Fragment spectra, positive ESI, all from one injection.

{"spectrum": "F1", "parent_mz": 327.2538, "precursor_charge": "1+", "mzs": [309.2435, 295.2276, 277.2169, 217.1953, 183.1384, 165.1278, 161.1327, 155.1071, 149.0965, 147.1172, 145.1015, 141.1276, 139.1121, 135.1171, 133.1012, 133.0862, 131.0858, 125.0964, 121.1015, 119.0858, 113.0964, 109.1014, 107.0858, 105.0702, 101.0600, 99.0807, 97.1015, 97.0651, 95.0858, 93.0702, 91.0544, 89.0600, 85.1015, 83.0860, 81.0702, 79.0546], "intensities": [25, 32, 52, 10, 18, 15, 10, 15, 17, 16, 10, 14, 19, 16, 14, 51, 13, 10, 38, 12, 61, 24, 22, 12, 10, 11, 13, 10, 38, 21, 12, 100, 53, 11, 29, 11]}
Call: C19H35O4+; most likely C19H34O4 as [M+H]+. No structure assigned. Class: Fatty Acyls. Observed at 9.6 min.
Peaks: m/z 309.2435 C19H33O3+ (loss of H2O) | m/z 295.2276 C18H31O3+ (loss of CH4O) | m/z 277.2169 C18H29O2+ (loss of CH6O2) | m/z 217.1953 C16H25+ | m/z 183.1384 C11H19O2+ | m/z 165.1278 C11H17O+ | m/z 161.1327 C12H17+ | m/z 155.1071 C9H15O2+ | m/z 149.0965 C10H13O+ | m/z 147.1172 C11H15+ | m/z 145.1015 C11H13+ | m/z 141.1276 C9H17O+ | m/z 139.1121 C9H15O+ | m/z 135.1171 C10H15+ | m/z 131.0858 C10H11+ | m/z 125.0964 C8H13O+ | m/z 121.1015 C9H13+ | m/z 119.0858 C9H11+ | m/z 113.0964 C7H13O+ | m/z 109.1014 C8H13+ | m/z 107.0858 C8H11+ | m/z 105.0702 C8H9+ | m/z 101.0600 C5H9O2+ | m/z 99.0807 C6H11O+ | m/z 97.1015 C7H13+ | m/z 97.0651 C6H9O+ | m/z 95.0858 C7H11+ | m/z 93.0702 C7H9+ | m/z 91.0544 C7H7+ | m/z 85.1015 C6H13+ | m/z 83.0860 C6H11+ | m/z 81.0702 C6H9+ | m/z 79.0546 C6H7+

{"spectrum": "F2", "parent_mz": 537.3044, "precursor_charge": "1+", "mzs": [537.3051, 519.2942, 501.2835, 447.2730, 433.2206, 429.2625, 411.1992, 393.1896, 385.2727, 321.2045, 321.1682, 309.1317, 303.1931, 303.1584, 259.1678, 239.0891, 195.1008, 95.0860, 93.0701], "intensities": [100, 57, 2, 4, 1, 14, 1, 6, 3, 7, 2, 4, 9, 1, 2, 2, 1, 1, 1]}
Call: C27H46NaO9+; most likely C27H46O9 as [M+Na]+. No structure assigned. Observed at 9.6 min.
Peaks: m/z 537.3051 C27H46NaO9+ (precursor) | m/z 519.2942 C27H44NaO8+ (loss of H2O) | m/z 447.2730 C24H40NaO6+ (loss of C3H6O3) | m/z 429.2625 C24H38NaO5+ | m/z 393.1896 C19H30NaO7+ | m/z 385.2727 C23H38NaO3+ | m/z 321.2045 C17H30NaO4+ | m/z 309.1317 C14H22NaO6+ | m/z 303.1931 C17H28NaO3+

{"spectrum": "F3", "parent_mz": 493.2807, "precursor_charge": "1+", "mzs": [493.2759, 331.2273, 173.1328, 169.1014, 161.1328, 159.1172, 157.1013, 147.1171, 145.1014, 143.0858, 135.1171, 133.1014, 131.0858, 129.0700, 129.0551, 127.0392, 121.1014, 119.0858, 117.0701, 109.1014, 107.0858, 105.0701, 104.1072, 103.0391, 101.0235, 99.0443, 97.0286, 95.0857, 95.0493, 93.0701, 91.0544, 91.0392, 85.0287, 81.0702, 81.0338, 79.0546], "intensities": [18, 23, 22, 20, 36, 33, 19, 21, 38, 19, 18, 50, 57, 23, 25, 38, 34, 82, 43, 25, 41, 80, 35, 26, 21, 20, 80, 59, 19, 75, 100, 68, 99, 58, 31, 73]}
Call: Composition C27H41O8+; not identified further. Observed at 9.7 min.
Peaks: m/z 493.2759 C27H41O8+ (precursor) | m/z 331.2273 C21H31O3+ | m/z 173.1328 C13H17+ | m/z 169.1014 C13H13+ | m/z 161.1328 C12H17+ | m/z 159.1172 C12H15+ | m/z 157.1013 C12H13+ | m/z 147.1171 C11H15+ | m/z 145.1014 C11H13+ | m/z 143.0858 C11H11+ | m/z 135.1171 C10H15+ | m/z 131.0858 C10H11+ | m/z 129.0700 C10H9+ | m/z 129.0551 C6H9O3+ | m/z 127.0392 C6H7O3+ | m/z 121.1014 C9H13+ | m/z 119.0858 C9H11+ | m/z 117.0701 C9H9+ | m/z 109.1014 C8H13+ | m/z 107.0858 C8H11+ | m/z 105.0701 C8H9+ | m/z 103.0391 C4H7O3+ | m/z 101.0235 C4H5O3+ | m/z 99.0443 C5H7O2+ | m/z 97.0286 C5H5O2+ | m/z 95.0857 C7H11+ | m/z 95.0493 C6H7O+ | m/z 93.0701 C7H9+ | m/z 91.0544 C7H7+ | m/z 91.0392 C3H7O3+ | m/z 85.0287 C4H5O2+ | m/z 81.0702 C6H9+ | m/z 81.0338 C5H5O+ | m/z 79.0546 C6H7+

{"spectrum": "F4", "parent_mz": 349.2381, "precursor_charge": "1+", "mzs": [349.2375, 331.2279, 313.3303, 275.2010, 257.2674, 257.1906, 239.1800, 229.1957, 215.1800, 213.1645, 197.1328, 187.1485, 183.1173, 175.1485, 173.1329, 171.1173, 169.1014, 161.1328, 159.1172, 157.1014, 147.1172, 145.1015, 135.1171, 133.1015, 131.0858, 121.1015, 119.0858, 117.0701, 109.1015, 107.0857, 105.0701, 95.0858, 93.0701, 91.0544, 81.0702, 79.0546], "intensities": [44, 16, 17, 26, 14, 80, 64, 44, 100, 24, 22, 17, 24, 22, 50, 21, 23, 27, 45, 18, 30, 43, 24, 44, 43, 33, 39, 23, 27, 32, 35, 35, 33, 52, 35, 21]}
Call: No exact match. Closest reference: Dihydrotestosterone, CC12CCC3C(CCC4CC(=O)CCC43C)C1CCC2O ([M+H]+ 291.2319), shifted by +58.0055 (+C2H2O2). That gives C21H32O4 ([M+H]+). The link is tentative. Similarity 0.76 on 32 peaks. Observed at 9.7 min.
Peaks: m/z 349.2375 C21H33O4+ (precursor) | m/z 331.2279 C21H31O3+ (loss of H2O) | m/z 229.1957 C17H25+ | m/z 215.1800 C16H23+ | m/z 213.1645 C16H21+ | m/z 187.1485 C14H19+ | m/z 175.1485 C13H19+ | m/z 173.1329 C13H17+ | m/z 171.1173 C13H15+ | m/z 161.1328 C12H17+ | m/z 159.1172 C12H15+ | m/z 157.1014 C12H13+ | m/z 147.1172 C11H15+ | m/z 145.1015 C11H13+ | m/z 135.1171 C10H15+ | m/z 131.0858 C10H11+ | m/z 121.1015 C9H13+ | m/z 119.0858 C9H11+ | m/z 117.0701 C9H9+ | m/z 109.1015 C8H13+ | m/z 107.0857 C8H11+ | m/z 105.0701 C8H9+ | m/z 95.0858 C7H11+ | m/z 93.0701 C7H9+ | m/z 91.0544 C7H7+ | m/z 81.0702 C6H9+ | m/z 79.0546 C6H7+

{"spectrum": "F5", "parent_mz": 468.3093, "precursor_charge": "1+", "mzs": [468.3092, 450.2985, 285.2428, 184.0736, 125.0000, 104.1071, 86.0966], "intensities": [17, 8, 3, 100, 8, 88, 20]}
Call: LPC 14:0, C22H46NO7P, [M+H]+; lysophosphatidylcholine by its class-specific fragments. Observed at 9.7 min.
Peaks: m/z 468.3092 C22H47NO7P+ (precursor) | m/z 450.2985 C22H45NO6P+ (loss of H2O) | m/z 184.0736 C5H15NO4P+ | m/z 125.0000 C2H6O4P+ | m/z 104.1071 C5H14NO+ | m/z 86.0966 C5H12N+

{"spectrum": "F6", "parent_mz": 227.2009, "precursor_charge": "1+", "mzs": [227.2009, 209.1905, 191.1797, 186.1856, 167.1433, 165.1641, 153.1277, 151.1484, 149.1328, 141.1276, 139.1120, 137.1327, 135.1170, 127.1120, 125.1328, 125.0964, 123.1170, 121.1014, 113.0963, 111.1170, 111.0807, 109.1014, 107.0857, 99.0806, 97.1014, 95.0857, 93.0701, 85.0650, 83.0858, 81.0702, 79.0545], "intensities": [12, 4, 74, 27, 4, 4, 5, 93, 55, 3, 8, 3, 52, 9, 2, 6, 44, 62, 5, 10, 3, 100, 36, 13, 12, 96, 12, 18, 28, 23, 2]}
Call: Composition C14H27O2+; not identified further. Observed at 9.7 min.
Peaks: m/z 227.2009 C14H27O2+ (precursor) | m/z 209.1905 C14H25O+ (loss of H2O) | m/z 191.1797 C14H23+ (loss of 2 H2O) | m/z 165.1641 C12H21+ (loss of C2H6O2) | m/z 153.1277 C10H17O+ (loss of C4H10O) | m/z 151.1484 C11H19+ (loss of C3H8O2) | m/z 149.1328 C11H17+ (loss of C3H10O2) | m/z 139.1120 C9H15O+ (loss of C5H12O) | m/z 127.1120 C8H15O+ | m/z 125.0964 C8H13O+ | m/z 123.1170 C9H15+ | m/z 121.1014 C9H13+ | m/z 113.0963 C7H13O+ | m/z 111.1170 C8H15+ | m/z 109.1014 C8H13+ | m/z 107.0857 C8H11+ | m/z 99.0806 C6H11O+ | m/z 97.1014 C7H13+ | m/z 95.0857 C7H11+ | m/z 93.0701 C7H9+ | m/z 85.0650 C5H9O+ | m/z 83.0858 C6H11+ | m/z 81.0702 C6H9+

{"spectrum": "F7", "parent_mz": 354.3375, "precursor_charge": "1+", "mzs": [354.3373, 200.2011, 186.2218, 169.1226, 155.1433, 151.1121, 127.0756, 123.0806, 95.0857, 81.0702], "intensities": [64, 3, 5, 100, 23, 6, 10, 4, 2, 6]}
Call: Composition C22H44NO2+; not identified further. Observed at 9.8 min.
Peaks: m/z 354.3373 C22H44NO2+ (precursor) | m/z 186.2218 C12H28N+ | m/z 169.1226 C10H17O2+ | m/z 155.1433 C10H19O+ | m/z 151.1121 C10H15O+ | m/z 127.0756 C7H11O2+ | m/z 81.0702 C6H9+

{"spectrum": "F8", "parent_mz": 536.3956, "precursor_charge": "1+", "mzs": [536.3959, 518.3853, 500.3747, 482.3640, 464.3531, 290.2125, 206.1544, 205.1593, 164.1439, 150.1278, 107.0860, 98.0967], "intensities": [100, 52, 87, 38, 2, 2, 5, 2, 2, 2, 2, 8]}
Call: Composition C31H54NO6+; not identified further. Observed at 9.8 min.
Peaks: m/z 536.3959 C31H54NO6+ (precursor) | m/z 518.3853 C31H52NO5+ (loss of H2O) | m/z 500.3747 C31H50NO4+ (loss of 2 H2O) | m/z 482.3640 C31H48NO3+ (loss of 3 H2O) | m/z 206.1544 C13H20NO+ | m/z 98.0967 C6H12N+

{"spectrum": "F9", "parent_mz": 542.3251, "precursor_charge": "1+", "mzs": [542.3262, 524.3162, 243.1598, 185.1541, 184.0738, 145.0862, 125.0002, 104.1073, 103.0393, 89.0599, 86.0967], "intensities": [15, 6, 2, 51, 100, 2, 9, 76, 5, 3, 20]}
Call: Lipid: LPC 20:5 (C28H48NO7P, [M+H]+). Observed at 9.8 min.
Peaks: m/z 542.3262 C28H49NO7P+ (precursor) | m/z 185.1541 C11H21O2+ | m/z 184.0738 C5H15NO4P+ | m/z 125.0002 C2H6O4P+ | m/z 104.1073 C5H14NO+ | m/z 103.0393 C4H7O3+ | m/z 86.0967 C5H12N+

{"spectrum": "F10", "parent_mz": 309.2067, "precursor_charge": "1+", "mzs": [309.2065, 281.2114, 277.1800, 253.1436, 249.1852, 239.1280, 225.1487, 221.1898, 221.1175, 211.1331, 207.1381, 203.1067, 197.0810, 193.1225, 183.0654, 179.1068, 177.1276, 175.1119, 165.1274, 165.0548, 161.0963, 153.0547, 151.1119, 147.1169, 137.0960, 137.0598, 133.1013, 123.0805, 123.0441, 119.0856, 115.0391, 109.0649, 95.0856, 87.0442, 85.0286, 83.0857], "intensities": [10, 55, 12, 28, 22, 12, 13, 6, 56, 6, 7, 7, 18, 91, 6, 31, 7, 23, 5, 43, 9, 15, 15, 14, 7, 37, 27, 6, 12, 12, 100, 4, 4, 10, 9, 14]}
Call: Composition C18H29O4+; not identified further. Observed at 9.9 min.
Peaks: m/z 309.2065 C18H29O4+ (precursor) | m/z 281.2114 C17H29O3+ (loss of CO) | m/z 277.1800 C17H25O3+ (loss of CH4O) | m/z 253.1436 C14H21O4+ (loss of C4H8) | m/z 249.1852 C16H25O2+ (loss of C2H4O2) | m/z 239.1280 C13H19O4+ (loss of C5H10) | m/z 225.1487 C13H21O3+ (loss of C5H8O) | m/z 221.1898 C15H25O+ (loss of C3H4O3) | m/z 221.1175 C13H17O3+ (loss of C5H12O) | m/z 211.1331 C12H19O3+ (loss of C6H10O) | m/z 207.1381 C13H19O2+ | m/z 197.0810 C10H13O4+ | m/z 193.1225 C12H17O2+ | m/z 183.0654 C9H11O4+ | m/z 179.1068 C11H15O2+ | m/z 177.1276 C12H17O+ | m/z 175.1119 C12H15O+ | m/z 165.1274 C11H17O+ | m/z 165.0548 C9H9O3+ | m/z 161.0963 C11H13O+ | m/z 153.0547 C8H9O3+ | m/z 151.1119 C10H15O+ | m/z 147.1169 C11H15+ | m/z 137.0960 C9H13O+ | m/z 137.0598 C8H9O2+ | m/z 123.0805 C8H11O+ | m/z 123.0441 C7H7O2+ | m/z 119.0856 C9H11+ | m/z 115.0391 C5H7O3+ | m/z 109.0649 C7H9O+ | m/z 95.0856 C7H11+ | m/z 87.0442 C4H7O2+ | m/z 85.0286 C4H5O2+ | m/z 83.0857 C6H11+

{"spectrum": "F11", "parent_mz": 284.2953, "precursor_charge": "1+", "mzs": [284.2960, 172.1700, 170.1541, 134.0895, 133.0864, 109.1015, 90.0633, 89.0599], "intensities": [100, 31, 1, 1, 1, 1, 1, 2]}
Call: C18H38NO+; most likely C18H37NO as [M+H]+. No structure assigned. Observed at 9.9 min.
Peaks: m/z 284.2960 C18H38NO+ (precursor) | m/z 172.1700 C10H22NO+ | m/z 109.1015 C8H13+
Ranked candidates for C18H37NO [M+H]+: N-octyldecanamide, CCCCCCCCCC(=O)NCCCCCCCC (0.30) | Dodecanamide, N-hexyl-, CCCCCCCCCCCC(=O)NCCCCCC (0.05) | 8-methyl-N-octylnonanamide, CCCCCCCCNC(=O)CCCCCCC(C)C (0.05) | N-(6-methylheptyl)decanamide, CCCCCCCCCC(=O)NCCCCCC(C)C (0.04) | something else (0.56)

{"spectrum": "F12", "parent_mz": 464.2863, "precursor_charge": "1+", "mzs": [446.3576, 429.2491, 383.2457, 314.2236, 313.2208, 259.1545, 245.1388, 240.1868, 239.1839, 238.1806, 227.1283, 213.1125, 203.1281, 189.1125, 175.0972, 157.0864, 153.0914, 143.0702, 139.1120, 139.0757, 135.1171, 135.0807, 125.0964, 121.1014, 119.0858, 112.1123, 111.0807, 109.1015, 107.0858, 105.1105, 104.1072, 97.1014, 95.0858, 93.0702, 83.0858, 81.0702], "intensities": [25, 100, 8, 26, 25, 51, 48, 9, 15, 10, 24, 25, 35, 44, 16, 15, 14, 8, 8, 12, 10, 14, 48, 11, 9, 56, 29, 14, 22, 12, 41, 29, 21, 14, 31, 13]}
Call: Composition C22H42NO9+; not identified further. Observed at 9.9 min.
Peaks: m/z 429.2491 C22H37O8+ (loss of H2O + NH3) | m/z 259.1545 C13H23O5+ | m/z 245.1388 C12H21O5+ | m/z 238.1806 C14H24NO2+ | m/z 227.1283 C12H19O4+ | m/z 213.1125 C11H17O4+ | m/z 203.1281 C10H19O4+ | m/z 189.1125 C9H17O4+ | m/z 175.0972 C8H15O4+ | m/z 157.0864 C8H13O3+ | m/z 153.0914 C9H13O2+ | m/z 143.0702 C7H11O3+ | m/z 139.1120 C9H15O+ | m/z 139.0757 C8H11O2+ | m/z 135.1171 C10H15+ | m/z 135.0807 C9H11O+ | m/z 125.0964 C8H13O+ | m/z 121.1014 C9H13+ | m/z 119.0858 C9H11+ | m/z 111.0807 C7H11O+ | m/z 109.1015 C8H13+ | m/z 107.0858 C8H11+ | m/z 97.1014 C7H13+ | m/z 95.0858 C7H11+ | m/z 93.0702 C7H9+ | m/z 83.0858 C6H11+ | m/z 81.0702 C6H9+

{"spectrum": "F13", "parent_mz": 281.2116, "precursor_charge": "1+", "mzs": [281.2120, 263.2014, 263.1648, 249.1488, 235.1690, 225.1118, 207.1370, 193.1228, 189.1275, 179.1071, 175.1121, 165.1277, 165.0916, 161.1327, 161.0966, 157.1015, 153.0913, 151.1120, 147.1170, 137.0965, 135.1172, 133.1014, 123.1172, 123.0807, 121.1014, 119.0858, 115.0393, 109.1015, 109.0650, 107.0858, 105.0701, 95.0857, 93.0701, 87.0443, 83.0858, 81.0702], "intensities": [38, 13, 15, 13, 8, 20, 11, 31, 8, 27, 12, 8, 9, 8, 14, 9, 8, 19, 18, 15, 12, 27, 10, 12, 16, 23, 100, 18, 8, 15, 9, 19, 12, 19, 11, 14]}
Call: Composition C17H29O3+; not identified further. Observed at 9.9 min.
Peaks: m/z 281.2120 C17H29O3+ (precursor) | m/z 263.2014 C17H27O2+ (loss of H2O) | m/z 235.1690 C15H23O2+ (loss of C2H6O) | m/z 193.1228 C12H17O2+ (loss of C5H12O) | m/z 179.1071 C11H15O2+ | m/z 165.1277 C11H17O+ | m/z 165.0916 C10H13O2+ | m/z 161.1327 C12H17+ | m/z 153.0913 C9H13O2+ | m/z 151.1120 C10H15O+ | m/z 147.1170 C11H15+ | m/z 137.0965 C9H13O+ | m/z 135.1172 C10H15+ | m/z 123.1172 C9H15+ | m/z 123.0807 C8H11O+ | m/z 121.1014 C9H13+ | m/z 119.0858 C9H11+ | m/z 115.0393 C5H7O3+ | m/z 109.1015 C8H13+ | m/z 109.0650 C7H9O+ | m/z 107.0858 C8H11+ | m/z 105.0701 C8H9+ | m/z 95.0857 C7H11+ | m/z 93.0701 C7H9+ | m/z 87.0443 C4H7O2+ | m/z 83.0858 C6H11+ | m/z 81.0702 C6H9+

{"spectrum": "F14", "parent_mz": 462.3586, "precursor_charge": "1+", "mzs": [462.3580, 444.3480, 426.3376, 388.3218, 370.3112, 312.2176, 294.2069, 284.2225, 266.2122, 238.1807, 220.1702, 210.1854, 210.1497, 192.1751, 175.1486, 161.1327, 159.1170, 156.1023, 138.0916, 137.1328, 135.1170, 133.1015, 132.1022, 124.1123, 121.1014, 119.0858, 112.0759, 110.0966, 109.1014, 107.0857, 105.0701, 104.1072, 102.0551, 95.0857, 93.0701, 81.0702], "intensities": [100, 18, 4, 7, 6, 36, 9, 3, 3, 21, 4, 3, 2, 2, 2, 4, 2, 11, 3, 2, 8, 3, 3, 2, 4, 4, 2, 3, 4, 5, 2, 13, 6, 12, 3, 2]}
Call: Composition C28H48NO4+; not identified further. Observed at 9.9 min.
Peaks: m/z 462.3580 C28H48NO4+ (precursor) | m/z 444.3480 C28H46NO3+ (loss of H2O) | m/z 426.3376 C28H44NO2+ (loss of 2 H2O) | m/z 388.3218 C25H42NO2+ (loss of C3H6O2) | m/z 370.3112 C25H40NO+ (loss of C3H8O3) | m/z 312.2176 C17H30NO4+ | m/z 294.2069 C17H28NO3+ | m/z 284.2225 C16H30NO3+ | m/z 266.2122 C16H28NO2+ | m/z 238.1807 C14H24NO2+ | m/z 220.1702 C14H22NO+ | m/z 210.1854 C13H24NO+ | m/z 210.1497 C12H20NO2+ | m/z 192.1751 C13H22N+ | m/z 175.1486 C13H19+ | m/z 161.1327 C12H17+ | m/z 159.1170 C12H15+ | m/z 156.1023 C8H14NO2+ | m/z 138.0916 C8H12NO+ | m/z 137.1328 C10H17+ | m/z 135.1170 C10H15+ | m/z 132.1022 C6H14NO2+ | m/z 124.1123 C8H14N+ | m/z 121.1014 C9H13+ | m/z 119.0858 C9H11+ | m/z 112.0759 C6H10NO+ | m/z 110.0966 C7H12N+ | m/z 109.1014 C8H13+ | m/z 107.0857 C8H11+ | m/z 105.0701 C8H9+ | m/z 104.1072 C5H14NO+ | m/z 102.0551 C4H8NO2+ | m/z 95.0857 C7H11+ | m/z 93.0701 C7H9+ | m/z 81.0702 C6H9+

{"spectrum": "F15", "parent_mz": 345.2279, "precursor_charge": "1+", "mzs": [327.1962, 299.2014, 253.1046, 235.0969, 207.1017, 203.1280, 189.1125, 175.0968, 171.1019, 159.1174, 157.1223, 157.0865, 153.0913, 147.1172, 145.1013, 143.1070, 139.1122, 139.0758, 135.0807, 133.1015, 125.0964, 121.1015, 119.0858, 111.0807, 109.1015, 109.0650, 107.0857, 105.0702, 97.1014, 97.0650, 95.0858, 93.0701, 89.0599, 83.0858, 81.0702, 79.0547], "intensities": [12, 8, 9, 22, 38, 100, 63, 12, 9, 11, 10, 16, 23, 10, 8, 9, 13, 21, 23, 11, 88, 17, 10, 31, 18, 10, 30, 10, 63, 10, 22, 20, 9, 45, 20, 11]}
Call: C18H33O6+; most likely C18H32O6 as [M+H]+. No structure assigned. Observed at 9.9 min.
Peaks: m/z 203.1280 C10H19O4+ | m/z 189.1125 C9H17O4+ | m/z 175.0968 C8H15O4+ | m/z 171.1019 C9H15O3+ | m/z 159.1174 C12H15+ | m/z 157.1223 C9H17O2+ | m/z 157.0865 C8H13O3+ | m/z 153.0913 C9H13O2+ | m/z 147.1172 C11H15+ | m/z 145.1013 C11H13+ | m/z 143.1070 C8H15O2+ | m/z 139.1122 C9H15O+ | m/z 139.0758 C8H11O2+ | m/z 135.0807 C9H11O+ | m/z 125.0964 C8H13O+ | m/z 121.1015 C9H13+ | m/z 119.0858 C9H11+ | m/z 111.0807 C7H11O+ | m/z 109.1015 C8H13+ | m/z 109.0650 C7H9O+ | m/z 107.0857 C8H11+ | m/z 105.0702 C8H9+ | m/z 97.1014 C7H13+ | m/z 97.0650 C6H9O+ | m/z 95.0858 C7H11+ | m/z 93.0701 C7H9+ | m/z 89.0599 C4H9O2+ | m/z 83.0858 C6H11+ | m/z 81.0702 C6H9+ | m/z 79.0547 C6H7+

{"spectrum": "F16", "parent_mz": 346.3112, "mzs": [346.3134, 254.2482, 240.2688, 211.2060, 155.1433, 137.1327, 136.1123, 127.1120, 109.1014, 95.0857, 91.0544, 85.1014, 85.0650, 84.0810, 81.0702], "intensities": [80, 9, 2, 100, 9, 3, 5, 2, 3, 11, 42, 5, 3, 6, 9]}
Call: Not annotated. Observed at 10.0 min.

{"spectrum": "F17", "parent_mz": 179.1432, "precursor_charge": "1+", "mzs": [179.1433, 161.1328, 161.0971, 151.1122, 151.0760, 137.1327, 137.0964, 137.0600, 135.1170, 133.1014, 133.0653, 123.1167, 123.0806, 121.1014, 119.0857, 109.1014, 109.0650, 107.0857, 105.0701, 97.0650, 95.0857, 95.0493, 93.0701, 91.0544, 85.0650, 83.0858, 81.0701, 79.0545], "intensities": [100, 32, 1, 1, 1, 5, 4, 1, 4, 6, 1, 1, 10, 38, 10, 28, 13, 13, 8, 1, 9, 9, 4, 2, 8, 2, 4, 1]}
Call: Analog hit: 10-Hydroxydecanoic acid | O=C(O)CCCCCCCCCO | [M+H-2H2O]+ | delta +26.0157 | +C2H2. That gives C12H19O+. Most simply C2H2 more (two carbons and a double bond), position undetermined. Treat the relationship as a lead only. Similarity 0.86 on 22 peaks. Observed at 10.0 min.
Peaks: m/z 179.1433 C12H19O+ (precursor) | m/z 161.1328 C12H17+ (loss of H2O) | m/z 151.1122 C10H15O+ (loss of C2H4) | m/z 137.1327 C10H17+ (loss of C2H2O) | m/z 137.0964 C9H13O+ (loss of C3H6) | m/z 135.1170 C10H15+ (loss of C2H4O) | m/z 123.0806 C8H11O+ (loss of C4H8) | m/z 121.1014 C9H13+ (loss of C3H6O) | m/z 119.0857 C9H11+ (loss of C3H8O) | m/z 109.1014 C8H13+ (loss of C4H6O) | m/z 109.0650 C7H9O+ (loss of C5H10) | m/z 107.0857 C8H11+ (loss of C4H8O) | m/z 105.0701 C8H9+ (loss of C4H10O) | m/z 97.0650 C6H9O+ (loss of C6H10) | m/z 95.0857 C7H11+ (loss of C5H8O) | m/z 95.0493 C6H7O+ (loss of C6H12) | m/z 93.0701 C7H9+ (loss of C5H10O) | m/z 91.0544 C7H7+ (loss of C5H12O) | m/z 85.0650 C5H9O+ (loss of C7H10) | m/z 83.0858 C6H11+ (loss of C6H8O) | m/z 81.0701 C6H9+ (loss of C6H10O) | m/z 79.0545 C6H7+

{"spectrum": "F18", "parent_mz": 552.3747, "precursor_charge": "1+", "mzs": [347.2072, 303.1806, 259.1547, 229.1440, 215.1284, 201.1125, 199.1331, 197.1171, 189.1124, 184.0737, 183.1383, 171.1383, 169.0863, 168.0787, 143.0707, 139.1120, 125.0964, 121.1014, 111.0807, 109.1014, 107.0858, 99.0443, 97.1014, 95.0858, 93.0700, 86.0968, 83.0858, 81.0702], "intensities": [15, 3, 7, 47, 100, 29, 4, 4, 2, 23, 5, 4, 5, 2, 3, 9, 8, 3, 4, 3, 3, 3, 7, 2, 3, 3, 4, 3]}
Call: C27H54NO10+; most likely C27H50O10 as [M+NH4]+. No structure assigned. Observed at 10.0 min.
Peaks: m/z 347.2072 C17H31O7+ | m/z 259.1547 C13H23O5+ | m/z 229.1440 C12H21O4+ | m/z 215.1284 C11H19O4+ | m/z 201.1125 C10H17O4+ | m/z 199.1331 C11H19O3+ | m/z 184.0737 C9H12O4+• | m/z 183.1383 C11H19O2+ | m/z 169.0863 C9H13O3+ | m/z 139.1120 C9H15O+ | m/z 125.0964 C8H13O+ | m/z 97.1014 C7H13+

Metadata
Source given for the study: environmental samples
MS platform: Q Exactive
Study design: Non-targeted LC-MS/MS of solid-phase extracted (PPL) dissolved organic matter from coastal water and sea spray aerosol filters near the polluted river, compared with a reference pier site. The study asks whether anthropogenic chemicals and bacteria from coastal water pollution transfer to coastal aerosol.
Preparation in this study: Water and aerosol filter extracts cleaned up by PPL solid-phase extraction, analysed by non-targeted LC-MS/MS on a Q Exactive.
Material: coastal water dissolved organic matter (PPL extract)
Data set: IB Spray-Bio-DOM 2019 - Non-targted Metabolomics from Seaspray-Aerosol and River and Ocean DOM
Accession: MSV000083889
